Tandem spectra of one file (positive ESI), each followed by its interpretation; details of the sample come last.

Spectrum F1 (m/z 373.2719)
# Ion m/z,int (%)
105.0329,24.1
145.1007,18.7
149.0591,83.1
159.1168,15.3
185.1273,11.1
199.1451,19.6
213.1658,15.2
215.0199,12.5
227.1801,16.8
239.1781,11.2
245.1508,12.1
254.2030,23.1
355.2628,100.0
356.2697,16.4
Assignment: Best ion formula, uncertain: C24H37O3+. Class: Steroids and steroid derivatives. Estimated probability 0.81. It comes off at 315 s.
Assigned peaks: 105.0329 C7H5O+; 145.1007 C11H13+; 149.0591 C9H9O2+; 159.1168 C12H15+; 213.1658 C16H21+ loss of C8H16O3; 227.1801 C17H23+ loss of C7H14O3; 239.1781 C18H23+ loss of C6H14O3; 355.2628 C24H35O2+ loss of H2O

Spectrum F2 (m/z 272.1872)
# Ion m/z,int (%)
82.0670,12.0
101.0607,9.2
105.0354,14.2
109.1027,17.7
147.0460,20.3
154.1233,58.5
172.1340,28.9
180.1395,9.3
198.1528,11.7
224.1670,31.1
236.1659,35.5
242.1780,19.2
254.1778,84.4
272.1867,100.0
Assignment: Composition C14H26NO4+; not identified further. Estimated probability 0.93. It comes off at 217 s.
Assigned peaks: 82.0670 C5H8N+ loss of C9H18O4; 101.0607 C5H9O2+ loss of C9H17NO2; 105.0354 C7H5O+ loss of C7H21NO3; 109.1027 C8H13+ loss of C6H13NO4; 147.0460 C9H7O2+ loss of C5H19NO2; 154.1233 C9H16NO+ loss of C5H10O3; 172.1340 C9H18NO2+ loss of C5H8O2; 180.1395 C11H18NO+ loss of C3H8O3; 224.1670 C13H22NO2+ loss of CH4O2; 236.1659 C14H22NO2+ loss of 2 H2O; 242.1780 C13H24NO3+ loss of CH2O; 254.1778 C14H24NO3+ loss of H2O; 272.1867 precursor

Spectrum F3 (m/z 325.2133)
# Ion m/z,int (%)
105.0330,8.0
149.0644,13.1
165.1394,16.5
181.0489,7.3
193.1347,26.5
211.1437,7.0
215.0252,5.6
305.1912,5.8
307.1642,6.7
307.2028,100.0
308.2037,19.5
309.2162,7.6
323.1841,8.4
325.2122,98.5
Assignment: Composition C17H29N2O4+; not identified further. Estimated probability 1.00. It comes off at 216 s.
Assigned peaks: 105.0330 C7H5O+; 165.1394 C10H17N2+ loss of C7H12O4; 181.0489 C9H9O4+ loss of C8H20N2; 193.1347 C11H17N2O+ loss of C6H12O3; 211.1437 C11H19N2O2+ loss of C6H10O2; 307.2028 C17H27N2O3+ loss of H2O; 325.2122 precursor

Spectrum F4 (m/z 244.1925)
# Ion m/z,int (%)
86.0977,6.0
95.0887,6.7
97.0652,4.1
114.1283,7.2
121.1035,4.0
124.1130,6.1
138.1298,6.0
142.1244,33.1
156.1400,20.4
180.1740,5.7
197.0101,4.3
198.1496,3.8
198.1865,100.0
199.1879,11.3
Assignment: Ion C13H26NO3+, likely [M+H]+ of C13H25NO3; structure open. Class: Carboxylic acids and derivatives. Estimated probability 0.99. It comes off at 216 s.
Assigned peaks: 86.0977 C5H12N+ loss of C8H14O3; 97.0652 C6H9O+ loss of C7H17NO2; 114.1283 C7H16N+ loss of C6H10O3; 124.1130 C8H14N+ loss of C5H12O3; 138.1298 C9H16N+ loss of C4H10O3; 142.1244 C8H16NO+ loss of C5H10O2; 156.1400 C9H18NO+ loss of C4H8O2; 180.1740 C12H22N+ loss of CH2O2 + H2O; 198.1865 C12H24NO+ loss of CH2O2

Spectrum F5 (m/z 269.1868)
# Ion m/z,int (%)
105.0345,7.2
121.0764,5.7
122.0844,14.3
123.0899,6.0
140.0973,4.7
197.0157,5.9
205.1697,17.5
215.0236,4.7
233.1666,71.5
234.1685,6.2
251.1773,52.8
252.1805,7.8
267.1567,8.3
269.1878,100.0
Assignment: Best ion formula, uncertain: C14H25N2O3+. Estimated probability 0.60. It comes off at 169 s.
Assigned peaks: 105.0345 C7H5O+ loss of C7H20N2O2; 121.0764 C7H9N2+ loss of C7H16O3; 205.1697 C13H21N2+ loss of CH2O2 + H2O; 233.1666 C14H21N2O+ loss of 2 H2O; 251.1773 C14H23N2O2+ loss of H2O; 269.1878 precursor

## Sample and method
Organism: Homo sapiens
Mass spectrometer: maXis
Preparation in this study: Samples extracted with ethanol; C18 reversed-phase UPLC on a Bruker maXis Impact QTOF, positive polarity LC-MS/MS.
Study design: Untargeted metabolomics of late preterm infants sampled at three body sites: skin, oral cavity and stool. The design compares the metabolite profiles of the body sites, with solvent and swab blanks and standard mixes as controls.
Material: feces
Clinical group: healthy late preterm infant
Method: C18 RP-UPLC maXis Impact positive mode
